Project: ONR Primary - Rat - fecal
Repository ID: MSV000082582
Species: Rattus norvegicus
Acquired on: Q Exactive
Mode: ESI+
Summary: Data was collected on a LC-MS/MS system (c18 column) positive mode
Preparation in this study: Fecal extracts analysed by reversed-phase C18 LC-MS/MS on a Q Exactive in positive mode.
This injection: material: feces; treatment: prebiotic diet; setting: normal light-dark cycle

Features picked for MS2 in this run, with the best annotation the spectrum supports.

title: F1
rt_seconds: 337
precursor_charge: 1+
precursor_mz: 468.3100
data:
  60.0812: 55  # C3H10N+
  86.0965: 211  # C5H12N+
  104.1071: 804  # C5H14NO+
  125.0000: 72  # C2H6O4P+
  184.0735: 999  # C5H15NO4P+
  355.2632: 82
  450.2980: 68  # C22H45NO6P+
  468.3105: 139  # precursor
Annotation: Fragments are those of a lysophosphatidylcholine. Mass fits LPC 14:0, C22H46NO7P, as [M+H]+. The spectrum gives chain length, not branching or attachment site.

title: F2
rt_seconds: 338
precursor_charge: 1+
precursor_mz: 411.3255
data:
  95.0858: 89  # C7H11+
  119.0850: 82  # C9H11+
  135.0804: 139  # C9H11O+
  135.1167: 68  # C10H15+
  142.9822: 78
  175.1119: 999  # C12H15O+
  235.1886: 73
  255.1750: 67  # C18H23O+
  273.1868: 111
  346.0107: 72
  382.2285: 75
  411.3292: 219  # precursor
Annotation: The ion is C28H43O2+.

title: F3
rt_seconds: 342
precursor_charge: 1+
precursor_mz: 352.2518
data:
  57.0705: 97  # C4H9+
  67.0545: 85  # C5H7+
  81.0704: 85  # C6H9+
  90.9768: 91
  95.0857: 110  # C7H11+
  105.9959: 63  # C2H4NO2S+
  109.1011: 107  # C8H13+
  124.0061: 650  # C2H6NO3S+
  195.7642: 70
  209.0781: 80
  252.2689: 67  # C17H34N+
  334.2412: 999  # C17H36NO3S+
  335.2437: 85
  342.7208: 63
Annotation: Ion C17H38NO4S+, likely [M+H]+ of C17H37NO4S; structure open. Likely class: Organic sulfonic acids and derivatives.
Candidates for C17H37NO4S [M+H]+, with the chance of each: Capnine, CC(C)CCCCCCCCCCCC(O)C(N)CS(=O)(=O)O (30%); CCCCCCCCCCCCCCC(O)C(N)CS(=O)(=O)O (in silico) (8%); not listed (62%)

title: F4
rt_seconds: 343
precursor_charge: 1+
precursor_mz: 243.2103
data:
  81.0701: 130  # C6H9+
  95.0856: 141  # C7H11+
  105.0701: 64  # C8H9+
  107.0855: 78  # C8H11+
  109.1011: 78  # C8H13+
  121.1011: 78  # C9H13+
  133.1013: 90  # C10H13+
  135.1168: 134  # C10H15+
  147.1169: 141  # C11H15+
  149.1327: 126  # C11H17+
  161.1327: 88  # C12H17+
  173.1323: 75  # C13H17+
  187.1482: 118  # C14H19+
  243.2108: 999  # precursor
Annotation: The ion is C18H27+.

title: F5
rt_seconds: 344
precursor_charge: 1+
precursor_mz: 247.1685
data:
  81.0702: 190  # C6H9+
  95.0857: 149  # C7H11+
  105.0699: 200  # C8H9+
  107.0856: 171  # C8H11+
  119.0855: 417  # C9H11+
  133.1012: 327  # C10H13+
  145.1014: 156  # C11H13+
  147.1173: 179  # C11H15+
  169.1015: 145  # C13H13+
  185.1329: 150  # C14H17+
  187.1481: 617  # C14H19+
  211.1482: 303  # C16H19+
  229.1588: 281  # C16H21O+
  247.1692: 999  # precursor
Annotation: The ion is C16H23O2+.

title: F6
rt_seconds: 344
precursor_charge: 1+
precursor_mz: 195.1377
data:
  71.9521: 77
  81.0701: 546  # C6H9+
  93.0700: 298  # C7H9+
  95.0856: 167  # C7H11+
  107.0855: 191  # C8H11+
  113.9638: 332
  131.9742: 160
  133.1013: 119  # C10H13+
  135.0442: 126
  135.1169: 999  # C10H15+
  149.1326: 145  # C11H17+
  159.1169: 132  # C12H15+
  177.1275: 305  # C12H17O+
  195.1383: 163  # precursor
Annotation: Ion C12H19O2+, likely [M+H]+ of C12H18O2; structure open. Likely class: Lactones.

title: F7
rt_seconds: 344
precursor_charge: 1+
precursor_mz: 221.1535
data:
  81.0701: 166  # C6H9+
  93.0699: 139  # C7H9+
  95.0855: 92  # C7H11+
  105.0700: 171  # C8H9+
  107.0856: 355  # C8H11+
  119.0856: 176  # C9H11+
  133.1015: 125  # C10H13+
  159.1169: 188  # C12H15+
  161.1326: 999  # C12H17+
  165.0913: 113  # C10H13O2+
  175.1481: 169  # C13H19+
  185.1323: 164  # C14H17+
  203.1432: 378  # C14H19O+
  221.1538: 703  # precursor
Annotation: The ion is C14H21O2+.

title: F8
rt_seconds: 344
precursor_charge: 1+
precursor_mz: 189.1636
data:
  67.0545: 30  # C5H7+
  81.0700: 178  # C6H9+
  91.0543: 36  # C7H7+
  93.0699: 135  # C7H9+
  95.0855: 280  # C7H11+
  105.0699: 99  # C8H9+
  107.0855: 200  # C8H11+
  109.1011: 78  # C8H13+
  119.0855: 112  # C9H11+
  121.1012: 35  # C9H13+
  133.1012: 264  # C10H13+
  147.1167: 152  # C11H15+
  161.1325: 83  # C12H17+
  189.1637: 999  # precursor
Annotation: The ion is C14H21+.

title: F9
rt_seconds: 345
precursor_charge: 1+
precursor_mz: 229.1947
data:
  81.0700: 80  # C6H9+
  95.0855: 89  # C7H11+
  105.0699: 60  # C8H9+
  107.0855: 64  # C8H11+
  119.0856: 79  # C9H11+
  121.1012: 75  # C9H13+
  133.1011: 104  # C10H13+
  135.1167: 96  # C10H15+
  145.1012: 62  # C11H13+
  147.1169: 87  # C11H15+
  159.1170: 87  # C12H15+
  173.1324: 112  # C13H17+
  187.1479: 61  # C14H19+
  229.1951: 999  # precursor
Annotation: The ion is C17H25+.

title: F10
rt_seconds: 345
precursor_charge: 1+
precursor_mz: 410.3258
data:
  81.0700: 62  # C6H9+
  95.0853: 67  # C7H11+
  107.0855: 53  # C8H11+
  135.1168: 74  # C10H15+
  149.1325: 63  # C11H17+
  161.1324: 66  # C12H17+
  175.1479: 58  # C13H19+
  189.1640: 55  # C14H21+
  195.1377: 72  # C12H19O2+
  215.1798: 77  # C16H23+
  221.1537: 66  # C14H21O2+
  339.2682: 126  # C24H35O+
  357.2788: 999  # C24H37O2+
  358.2826: 138
Annotation: ChenoDeoxyCholic acid, CC(CCC(=O)O)C1CCC2C3C(O)CC4CC(O)CCC4(C)C3CCC12C or a close isomer (C24H40O4, [M+NH4]+). Likely class: Steroids and steroid derivatives.
Candidates for C24H40O4 [M+NH4]+, with the chance of each: Deoxycholic acid, CC(CCC(=O)O)C1CCC2C3CCC4CC(O)CCC4(C)C3CC(O)C12C (30%); ChenoDeoxyCholic acid, CC(CCC(=O)O)C1CCC2C3C(O)CC4CC(O)CCC4(C)C3CCC12C (11%); Hyodeoxycholic acid, CC(CCC(=O)O)C1CCC2C3CC(O)C4CC(O)CCC4(C)C3CCC12C (9%); 11beta,12beta-Dihydroxy-5beta-cholan-24-oic Acid, CC(CCC(=O)O)C1CCC2C3CCC4CCCCC4(C)C3C(O)C(O)C12C (5%); CC(CCC(=O)O)C1CCC2C3CCC4CC(O)CCC4(C)C3C(O)CC12C (5%); not listed (40%)

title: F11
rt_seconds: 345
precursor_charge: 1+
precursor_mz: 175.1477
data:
  67.0546: 29  # C5H7+
  79.0544: 40  # C6H7+
  81.0700: 222  # C6H9+
  91.0542: 80  # C7H7+
  93.0699: 148  # C7H9+
  95.0856: 170  # C7H11+
  105.0699: 238  # C8H9+
  107.0856: 67  # C8H11+
  109.1010: 24  # C8H13+
  119.0856: 292  # C9H11+
  133.1012: 275  # C10H13+
  147.1169: 227  # C11H15+
  157.1015: 22
  175.1482: 999  # precursor
Annotation: The ion is C13H19+.
Candidates for C13H20O [M+H-H2O]+, with the chance of each: 2,5,5-trimethyl-1,3,6,7-tetrahydronaphthalen-2-ol, CC1(O)CC=C2C(=CCCC2(C)C)C1 (12%); CC1=CC2=CC(O)CC(C)(C)C2CC1 (in silico) (3%); not listed (85%)

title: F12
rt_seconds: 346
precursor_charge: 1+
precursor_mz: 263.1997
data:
  81.0701: 149  # C6H9+
  83.0857: 160  # C6H11+
  93.0699: 195  # C7H9+
  95.0855: 248  # C7H11+
  107.0855: 339  # C8H11+
  109.1012: 283  # C8H13+
  121.1011: 616  # C9H13+
  123.1167: 124  # C9H15+
  133.1012: 164  # C10H13+
  135.1167: 287  # C10H15+
  147.1167: 144  # C11H15+
  149.1326: 355  # C11H17+
  245.1903: 112  # C17H25O+
  263.2005: 999  # precursor
Annotation: The ion is C17H27O2+.

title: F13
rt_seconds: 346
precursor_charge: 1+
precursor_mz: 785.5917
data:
  81.0700: 61  # C6H9+
  95.0855: 54  # C7H11+
  135.1168: 81  # C10H15+
  149.1326: 60  # C11H17+
  161.1324: 67  # C12H17+
  175.1482: 53  # C13H19+
  195.1379: 61  # C12H19O2+
  215.1797: 88  # C16H23+
  221.1539: 53  # C14H21O2+
  243.2106: 65  # C18H27+
  321.2573: 60  # C24H33+
  339.2686: 133  # C24H35O+
  357.2789: 999  # C24H37O2+
  358.2822: 108
Annotation: The ion is C48H81O8+. Likely class: Steroids and steroid derivatives.
Candidates for C24H40O4 [2M+H]+, with the chance of each: Deoxycholic acid, CC(CCC(=O)O)C1CCC2C3CCC4CC(O)CCC4(C)C3CC(O)C12C (30%); ChenoDeoxyCholic acid, CC(CCC(=O)O)C1CCC2C3C(O)CC4CC(O)CCC4(C)C3CCC12C (13%); Hyodeoxycholic acid, CC(CCC(=O)O)C1CCC2C3CC(O)C4CC(O)CCC4(C)C3CCC12C (5%); CC(CCC(=O)O)C1CCC2C3CCC4CC(O)CCC4(C)C3C(O)CC12C (4%); 1beta,3alpha-Dihydroxy-5beta-cholan-24-oic Acid, CC(CCC(=O)O)C1CCC2C3CCC4CC(O)CC(O)C4(C)C3CCC12C (3%); not listed (45%)

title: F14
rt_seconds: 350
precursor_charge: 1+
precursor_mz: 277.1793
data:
  55.0549: 38
  67.0548: 39
  81.0701: 190  # C6H9+
  93.0699: 122  # C7H9+
  95.0857: 65  # C7H11+
  107.0858: 71  # C8H11+
  111.0441: 156  # C6H7O2+
  123.1176: 38
  135.1169: 68  # C10H15+
  137.0598: 999  # C8H9O2+
  147.1170: 55  # C11H15+
  149.0967: 40
  231.1737: 57  # C16H23O+
  277.1794: 116  # precursor
Annotation: The ion is C17H25O3+.

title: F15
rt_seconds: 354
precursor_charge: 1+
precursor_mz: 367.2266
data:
  81.0701: 75  # C6H9+
  121.1013: 115  # C9H13+
  171.0807: 222  # C12H11O+
  173.0962: 999  # C12H13O+
  174.0990: 88
  211.1102: 103
  214.8414: 72
  225.1266: 121  # C16H17O+
  299.1479: 61
  320.2546: 85
  331.2053: 88  # C24H27O+
  349.2190: 78
  367.2296: 315  # precursor
Annotation: The ion is C24H31O3+.

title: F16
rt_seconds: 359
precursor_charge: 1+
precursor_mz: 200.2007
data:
  57.0705: 44  # C4H9+
  64.9779: 48
  70.9137: 31
  74.0967: 399  # C4H12N+
  88.0758: 177  # C4H10NO+
  90.9767: 197
  94.9486: 31
  99.9221: 28
  100.0757: 154  # C5H10NO+
  102.0916: 69  # C5H12NO+
  117.9595: 264
  135.9701: 122
  158.1542: 115  # C9H20NO+
  200.2009: 999  # precursor
Annotation: Ion C12H26NO+, likely [M+H]+ of C12H25NO; structure open.
Candidates for C12H25NO [M+H]+, with the chance of each: N,N-diethyloctanamide, CCCCCCCC(=O)N(CC)CC (34%); N-methyl-N-propyloctanamide, CCCCCCCC(=O)N(C)CCC (8%); Dodecanamide, CCCCCCCCCCCC(N)=O (3%); not listed (55%)

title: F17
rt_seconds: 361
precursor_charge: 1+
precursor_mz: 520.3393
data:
  86.0966: 228  # C5H12N+
  104.1069: 973  # C5H14NO+
  124.9999: 75  # C2H6O4P+
  184.0733: 999  # C5H15NO4P+
  502.3261: 31
  520.3391: 89  # precursor
Annotation: Lipid: LPC 18:2 (C26H50NO7P, [M+H]+). Double-bond position and branching are not determined.

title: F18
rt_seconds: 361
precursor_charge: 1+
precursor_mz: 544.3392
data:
  60.0813: 92  # C3H10N+
  86.0965: 189  # C5H12N+
  104.1069: 837  # C5H14NO+
  105.1107: 33
  124.9998: 79  # C2H6O4P+
  184.0734: 999  # C5H15NO4P+
  544.3398: 67  # precursor
Annotation: Fragments are those of a lysophosphatidylcholine. Mass fits LPC 20:4, C28H50NO7P, as [M+H]+.

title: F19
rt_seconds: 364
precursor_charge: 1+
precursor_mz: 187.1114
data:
  83.0857: 28  # C6H11+
  88.0216: 86
  105.0701: 8
  117.0699: 262  # C9H9+
  131.0858: 15  # C10H11+
  145.0648: 152  # C10H9O+
  145.1012: 26  # C11H13+
  146.0684: 13
  159.1171: 114  # C12H15+
  172.0882: 37  # C12H12O+•
  187.1117: 999  # precursor
Annotation: The ion is C13H15O+.

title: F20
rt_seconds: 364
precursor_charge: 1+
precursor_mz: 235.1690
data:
  81.0702: 86  # C6H9+
  95.0856: 90  # C7H11+
  105.0699: 101  # C8H9+
  107.0859: 372  # C8H11+
  119.0856: 112  # C9H11+
  159.1172: 332  # C12H15+
  161.1326: 999  # C12H17+
  172.0830: 84
  175.1480: 203  # C13H19+
  179.1064: 80  # C11H15O2+
  181.0878: 88
  185.1329: 265  # C14H17+
  203.1436: 318  # C14H19O+
  235.1683: 421  # precursor
Annotation: The ion is C15H23O2+.

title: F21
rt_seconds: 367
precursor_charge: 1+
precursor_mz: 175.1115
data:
  119.0858: 56  # C9H11+
  130.0323: 38
  133.0654: 30  # C9H9O+
  133.1018: 30  # C10H13+
  135.0438: 51
  147.1165: 119  # C11H15+
  151.9385: 34
  160.0882: 47  # C11H12O+•
  175.1119: 999  # precursor
Annotation: The ion is C12H15O+.

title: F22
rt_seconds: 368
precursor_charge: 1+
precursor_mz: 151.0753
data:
  79.0543: 47  # C6H7+
  81.0703: 47  # C6H9+
  87.0043: 220
  88.0045: 151
  95.0857: 152  # C7H11+
  100.0243: 60
  105.0700: 999  # C8H9+
  113.9637: 39
  115.9646: 43
  123.0808: 48  # C8H11O+
  128.0195: 168
  131.9740: 41
  133.0649: 488  # C9H9O+
  151.0756: 870  # precursor
Annotation: Ion C9H11O2+, likely [M+H]+ of C9H10O2; structure open.
Candidates for C9H10O2 [M+H]+, with the chance of each: Hydrocinnamic acid, O=C(O)CCc1ccccc1 (30%); CC(=O)c1cc(C)ccc1O (5%); not listed (65%)

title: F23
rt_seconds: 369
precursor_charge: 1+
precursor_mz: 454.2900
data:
  57.0703: 82  # C4H9+
  62.0605: 192  # C2H8NO+
  71.0859: 51  # C5H11+
  81.0701: 49  # C6H9+
  85.1017: 50  # C6H13+
  95.0857: 56  # C7H11+
  98.9843: 57  # H4O4P+
  155.0099: 181  # C3H8O5P+
  173.0215: 44  # C3H10O6P+
  189.7994: 39
  282.2787: 71  # C18H36NO+
  313.2731: 999  # C19H37O3+
  314.2772: 61
  315.1214: 37
Annotation: Fragments are those of a lysophosphatidylethanolamine. Mass fits LPE 16:0, C21H44NO7P, as [M+H]+.

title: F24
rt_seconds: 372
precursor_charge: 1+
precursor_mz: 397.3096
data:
  81.0702: 130  # C6H9+
  95.0856: 292  # C7H11+
  109.1014: 260  # C8H13+
  119.0860: 238  # C9H11+
  121.1010: 441  # C9H13+
  133.1012: 137  # C10H13+
  147.1167: 124  # C11H15+
  149.1326: 143  # C11H17+
  159.1168: 119  # C12H15+
  161.1325: 273  # C12H17+
  175.1479: 243  # C13H19+
  201.1635: 437  # C15H21+
  215.1798: 309  # C16H23+
  397.3102: 999  # precursor
Annotation: The ion is C27H41O2+. Likely class: Steroids and steroid derivatives.

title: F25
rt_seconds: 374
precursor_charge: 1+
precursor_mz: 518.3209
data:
  86.0966: 106  # C5H12N+
  104.1070: 999  # C5H14NO+
  146.9821: 188  # C2H5NaO4P+
  313.2747: 50  # C19H37O3+
  459.2477: 350  # C21H41NaO7P+
  460.2562: 32
Annotation: C24H50NO7P, seen as [M+Na]+: LPC 16:0. The spectrum gives chain length, not branching or attachment site. Compound class: lysophosphatidylcholine.

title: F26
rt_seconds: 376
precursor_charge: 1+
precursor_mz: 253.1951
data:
  67.0546: 17  # C5H7+
  69.0703: 15  # C5H9+
  81.0703: 28  # C6H9+
  117.0700: 24  # C9H9+
  141.0698: 27  # C11H9+
  155.0860: 110  # C12H11+
  159.1170: 92  # C12H15+
  169.1018: 72  # C13H13+
  173.1330: 40  # C13H17+
  183.1171: 85  # C14H15+
  197.1323: 71  # C15H17+
  210.1397: 27  # C16H18+•
  211.1485: 122  # C16H19+
  253.1953: 999  # precursor
Annotation: The ion is C19H25+. Possibly formed in the source.

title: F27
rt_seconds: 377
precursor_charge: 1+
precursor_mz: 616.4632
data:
  57.0704: 194  # C4H9+
  71.0859: 262  # C5H11+
  73.0652: 52  # C4H9O+
  85.1015: 260  # C6H13+
  87.0443: 62  # C4H7O2+
  89.0599: 999  # C4H9O2+
  106.9707: 33
  117.0910: 43  # C6H13O2+
  133.0861: 505  # C6H13O3+
  177.1124: 132  # C8H17O4+
  201.9060: 41
  229.2162: 56  # C14H29O2+
  317.9008: 37
  445.8260: 36
Annotation: Ion C30H66NO11+, likely [M+NH4]+ of C30H62O11; structure open. Likely class: Organooxygen compounds.
Candidates for C30H62O11 [M+NH4]+, with the chance of each: CCCCCCCCCCOCCOCCOCCOCCOCCOCCOCCOCCOCCOCCO (46%); not listed (54%)

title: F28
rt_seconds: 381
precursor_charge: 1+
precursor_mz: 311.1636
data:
  67.0716: 33
  195.1161: 64  # C15H15+
  222.1041: 178  # C16H14O+•
  223.1122: 542  # C16H15O+
  224.1176: 71
  225.1281: 129  # C16H17O+
  237.1289: 41
  246.1456: 32
  265.1588: 999  # C19H21O+
  266.1632: 81
  267.1745: 190  # C19H23O+
  283.1698: 932  # C19H23O2+
  284.1714: 71
  311.1645: 334  # precursor
Annotation: The ion is C20H23O3+.

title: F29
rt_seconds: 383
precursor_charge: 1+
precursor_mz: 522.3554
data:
  60.0813: 46  # C3H10N+
  86.0965: 175  # C5H12N+
  104.1071: 876  # C5H14NO+
  124.9998: 35
  184.0735: 999  # C5H15NO4P+
  522.3588: 30  # precursor
Annotation: Lipid: LPC 18:1 (C26H52NO7P, [M+H]+). Double-bond position and branching are not determined.

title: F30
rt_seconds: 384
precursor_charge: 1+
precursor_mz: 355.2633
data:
  81.0701: 81  # C6H9+
  107.0856: 75  # C8H11+
  145.1013: 623  # C11H13+
  147.1168: 80  # C11H15+
  149.1327: 198  # C11H17+
  159.1168: 86  # C12H15+
  161.1321: 64  # C12H17+
  199.1478: 106  # C15H19+
  213.1638: 77  # C16H21+
  215.1801: 77  # C16H23+
  309.2575: 999  # C23H33+
  310.2609: 142
  337.2529: 119  # C24H33O+
  355.2637: 632  # precursor
Annotation: The ion is C24H35O2+. Likely class: Steroids and steroid derivatives.
